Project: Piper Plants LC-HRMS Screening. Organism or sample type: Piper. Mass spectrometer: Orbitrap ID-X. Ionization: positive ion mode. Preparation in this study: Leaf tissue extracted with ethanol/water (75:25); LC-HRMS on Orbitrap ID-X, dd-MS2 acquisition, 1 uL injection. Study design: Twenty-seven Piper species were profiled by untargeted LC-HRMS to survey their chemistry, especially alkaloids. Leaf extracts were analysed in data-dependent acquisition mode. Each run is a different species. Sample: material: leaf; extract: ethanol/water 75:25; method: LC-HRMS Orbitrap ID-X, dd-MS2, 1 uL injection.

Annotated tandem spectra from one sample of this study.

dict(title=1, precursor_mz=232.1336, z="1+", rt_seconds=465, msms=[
    (55.0178, 11),
    (55.0541, 105, "C4H7+"),
    (70.0650, 34),
    (72.0806, 26),
    (98.0599, 144, "C5H8NO+"),
    (118.0414, 11),
    (133.0648, 256, "C9H9O+"),
    (161.0598, 1000, "C10H9O2+"),
    (161.0950, 19),
    (232.1341, 24, "C14H18NO2+ precursor")
])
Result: Likely formula C14H17NO2 ([M+H]+, ion C14H18NO2+). Class: Cinnamic acids and derivatives.
Chance of each structure for C14H17NO2 [M+H]+: Piperlotine A, COc1ccc(C=CC(=O)N2CCCC2)cc1 0.30; Pyrrolidine, 1-(m-methoxycinnamoyl)-, COc1cccc(C=CC(=O)N2CCCC2)c1 0.29; something else 0.41

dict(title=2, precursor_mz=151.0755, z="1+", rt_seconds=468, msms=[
    (67.0540, 57, "C5H7+"),
    (67.9346, 38),
    (68.0496, 21),
    (68.9348, 57),
    (68.9424, 111),
    (68.9521, 49),
    (68.9821, 58),
    (77.0385, 55, "C6H5+"),
    (80.9412, 20),
    (81.0695, 29),
    (82.0135, 147),
    (86.9925, 205),
    (91.0542, 56, "C7H7+"),
    (91.9287, 20),
    (95.0489, 1000, "C6H7O+"),
    (100.0241, 131),
    (105.0031, 174),
    (109.0752, 23),
    (118.9429, 29),
    (123.0439, 87, "C7H7O2+")
])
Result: Composition C9H11O2+; not identified further.

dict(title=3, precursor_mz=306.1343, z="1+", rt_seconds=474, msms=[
    (92.0183, 27),
    (98.0593, 32),
    (100.9414, 28),
    (130.0412, 26),
    (131.1224, 27),
    (147.0432, 41, "C9H7O2+"),
    (160.0512, 28),
    (162.0679, 77),
    (163.0380, 44, "C9H7O3+"),
    (174.0312, 33),
    (175.0367, 30),
    (177.0557, 36),
    (178.0628, 91),
    (188.0466, 30),
    (189.0552, 59, "C11H9O3+"),
    (190.0626, 516, "C11H10O3+•"),
    (191.0338, 114, "C10H7O4+"),
    (193.0862, 380, "C11H13O3+"),
    (204.9395, 31),
    (206.0577, 166, "C11H10O4+•"),
    (220.0365, 66),
    (221.0812, 1000, "C12H13O4+"),
    (221.1056, 51),
    (235.0607, 87, "C12H11O5+")
])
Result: Composition C16H20NO5+; not identified further. Class: Cinnamic acids and derivatives.

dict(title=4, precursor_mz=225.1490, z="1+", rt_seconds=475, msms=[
    (55.0543, 71, "C4H7+"),
    (55.9344, 83),
    (57.0696, 56, "C4H9+"),
    (61.0283, 108, "C2H5O2+"),
    (67.0540, 153, "C5H7+"),
    (69.0697, 83, "C5H9+"),
    (69.9903, 45),
    (81.0698, 233, "C6H9+"),
    (93.0697, 90, "C7H9+"),
    (95.0489, 1000, "C6H7O+"),
    (95.0853, 326, "C7H11+"),
    (109.1011, 345, "C8H13+"),
    (115.9485, 68),
    (122.9451, 45),
    (123.1167, 406, "C9H15+"),
    (133.1017, 52, "C10H13+"),
    (137.0961, 113, "C9H13O+"),
    (138.9648, 59),
    (139.0748, 63, "C8H11O2+")
])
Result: Composition C13H21O3+; not identified further.

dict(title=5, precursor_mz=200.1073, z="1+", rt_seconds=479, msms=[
    (55.0177, 12),
    (55.9343, 47),
    (68.0493, 103, "C4H6N+"),
    (70.0649, 18),
    (72.9370, 14),
    (96.0442, 170, "C5H6NO+"),
    (103.0540, 534, "C8H7+"),
    (131.0491, 1000, "C9H7O+"),
    (200.1072, 41, "C13H14NO+ precursor")
])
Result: Likely formula C13H13NO ([M+H]+, ion C13H14NO+). Class: Cinnamic acids and derivatives.

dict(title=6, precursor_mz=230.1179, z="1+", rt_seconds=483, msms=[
    (55.0177, 19, "C3H3O+"),
    (68.0492, 179, "C4H6N+"),
    (79.0540, 13, "C6H7+"),
    (94.0650, 12),
    (96.0441, 347, "C5H6NO+"),
    (103.0540, 12, "C8H7+"),
    (105.0697, 14, "C8H9+"),
    (118.0412, 18),
    (122.0600, 19, "C7H8NO+"),
    (133.0647, 385, "C9H9O+"),
    (161.0597, 1000, "C10H9O2+"),
    (230.1180, 14, "C14H16NO2+ precursor")
])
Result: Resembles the [M+H]+ spectrum of Piperlotine A (COc1ccc(C=CC(=O)N2CCCC2)cc1, m/z 232.1332); the precursor differs by -H2. That gives C14H15NO2 ([M+H]+). Reads as two fewer hydrogens (one more ring or double bond). The scaffold is a hypothesis.

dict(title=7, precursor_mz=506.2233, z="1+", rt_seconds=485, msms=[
    (69.0338, 48, "C4H5O+"),
    (69.0702, 10),
    (79.0545, 42, "C6H7+"),
    (81.0338, 55, "C5H5O+"),
    (81.0702, 1000, "C6H9+"),
    (85.0288, 23),
    (87.0080, 34),
    (95.0860, 137, "C7H11+"),
    (97.0289, 57, "C5H5O2+"),
    (99.0445, 24),
    (105.0188, 28),
    (109.0290, 147, "C6H5O2+"),
    (127.0397, 204, "C6H7O3+"),
    (137.1334, 172),
    (159.0299, 22),
    (213.0411, 28),
    (231.0515, 12)
])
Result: Likely formula C22H32O12 ([M+NH4]+, ion C22H36NO12+). Class: Saccharolipids.

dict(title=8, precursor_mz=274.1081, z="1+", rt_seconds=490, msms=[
    (82.0290, 50, "C4H4NO+"),
    (84.0810, 35),
    (103.0545, 88, "C8H7+"),
    (128.0623, 36),
    (131.0495, 486, "C9H7O+"),
    (143.0860, 58, "C11H11+"),
    (151.0757, 130, "C9H11O2+"),
    (157.0652, 39),
    (158.0729, 102, "C11H10O+•"),
    (159.0805, 32),
    (161.0602, 70, "C10H9O2+"),
    (170.0729, 82),
    (171.0810, 48, "C12H11O+"),
    (172.0887, 369, "C12H12O+•"),
    (173.0601, 67, "C11H9O2+"),
    (174.0682, 51),
    (175.0755, 38),
    (176.0711, 38),
    (177.0915, 39),
    (186.0678, 121, "C12H10O2+•"),
    (188.0835, 542, "C12H12O2+•"),
    (189.0914, 214, "C12H13O2+"),
    (190.0865, 37),
    (191.0703, 40),
    (193.0862, 138, "C11H13O3+"),
    (201.0911, 1000, "C13H13O2+"),
    (203.1069, 849, "C13H15O2+"),
    (204.1022, 206, "C12H14NO2+"),
    (214.0630, 37),
    (215.0704, 61, "C13H11O3+"),
    (218.1178, 127, "C13H16NO2+"),
    (229.0865, 120, "C14H13O3+"),
    (231.1022, 45, "C14H15O3+"),
    (232.0973, 260, "C13H14NO3+"),
    (246.1125, 54, "C14H16NO3+"),
    (274.1078, 43, "C15H16NO4+ precursor")
])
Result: Ion formula probably C15H16NO4+.

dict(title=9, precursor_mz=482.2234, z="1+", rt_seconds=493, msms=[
    (69.0338, 333, "C4H5O+"),
    (81.0339, 395, "C5H5O+"),
    (85.0288, 162, "C4H5O2+"),
    (87.0080, 197, "C3H3O3+"),
    (97.0289, 275, "C5H5O2+"),
    (99.0447, 140, "C5H7O2+"),
    (105.0119, 29),
    (105.0188, 168, "C3H5O4+"),
    (109.0290, 795, "C6H5O2+"),
    (114.8464, 26),
    (127.0397, 1000, "C6H7O3+"),
    (129.0188, 62, "C5H5O4+"),
    (147.0296, 32),
    (159.0299, 102),
    (213.0409, 83),
    (231.0521, 88)
])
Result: Likely formula C20H32O12 ([M+NH4]+, ion C20H36NO12+).

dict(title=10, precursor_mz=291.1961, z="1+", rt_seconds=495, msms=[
    (57.0698, 61, "C4H9+"),
    (72.8796, 50),
    (93.0697, 56, "C7H9+"),
    (95.0494, 56, "C6H7O+"),
    (95.0854, 121, "C7H11+"),
    (105.0695, 66, "C8H9+"),
    (107.0855, 63, "C8H11+"),
    (109.0649, 98, "C7H9O+"),
    (111.0802, 275, "C7H11O+"),
    (119.0854, 85, "C9H11+"),
    (119.8982, 46),
    (121.1012, 65, "C9H13+"),
    (123.0803, 214, "C8H11O+"),
    (133.1018, 75, "C10H13+"),
    (145.1011, 112, "C11H13+"),
    (147.1170, 90, "C11H15+"),
    (149.0968, 66, "C10H13O+"),
    (151.0754, 1000, "C9H11O2+"),
    (189.1279, 171, "C13H17O+"),
    (207.1375, 275, "C13H19O2+"),
    (215.1454, 59),
    (215.1725, 46)
])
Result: Composition C18H27O3+; not identified further.

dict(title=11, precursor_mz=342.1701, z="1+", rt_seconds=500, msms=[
    (105.0695, 53, "C8H9+"),
    (135.0802, 390, "C9H11O+"),
    (138.0637, 35),
    (163.0751, 153, "C10H11O2+"),
    (164.0782, 37),
    (165.0554, 28),
    (191.0703, 1000, "C11H11O3+"),
    (281.1922, 27)
])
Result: Composition C20H24NO4+; not identified further. Class: Cinnamic acids and derivatives.

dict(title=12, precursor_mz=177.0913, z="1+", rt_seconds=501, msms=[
    (53.9389, 70),
    (55.9343, 532),
    (72.9370, 99),
    (90.9475, 77),
    (91.0541, 582, "C7H7+"),
    (93.0696, 32),
    (95.0490, 43, "C6H7O+"),
    (96.9607, 34),
    (102.0462, 35),
    (103.0541, 237, "C8H7+"),
    (104.0620, 43),
    (105.0697, 45, "C8H9+"),
    (107.0489, 45, "C7H7O+"),
    (107.9502, 25),
    (109.0648, 54, "C7H9O+"),
    (115.0542, 287, "C9H7+"),
    (116.0621, 88),
    (117.0698, 343, "C9H9+"),
    (119.0490, 107, "C8H7O+"),
    (119.0858, 23),
    (121.0648, 460, "C8H9O+"),
    (128.9507, 64),
    (130.0419, 26),
    (130.9825, 30),
    (131.0492, 429, "C9H7O+"),
    (132.0569, 45),
    (133.0647, 141, "C9H9O+"),
    (134.0726, 45),
    (135.0805, 23),
    (145.0648, 74, "C10H9O+"),
    (146.0727, 1000, "C10H10O+•"),
    (147.0441, 54, "C9H7O2+"),
    (147.0805, 59, "C10H11O+"),
    (149.0961, 22),
    (162.0675, 70),
    (177.0915, 80, "C11H13O2+ precursor")
])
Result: Composition C11H13O2+; not identified further.
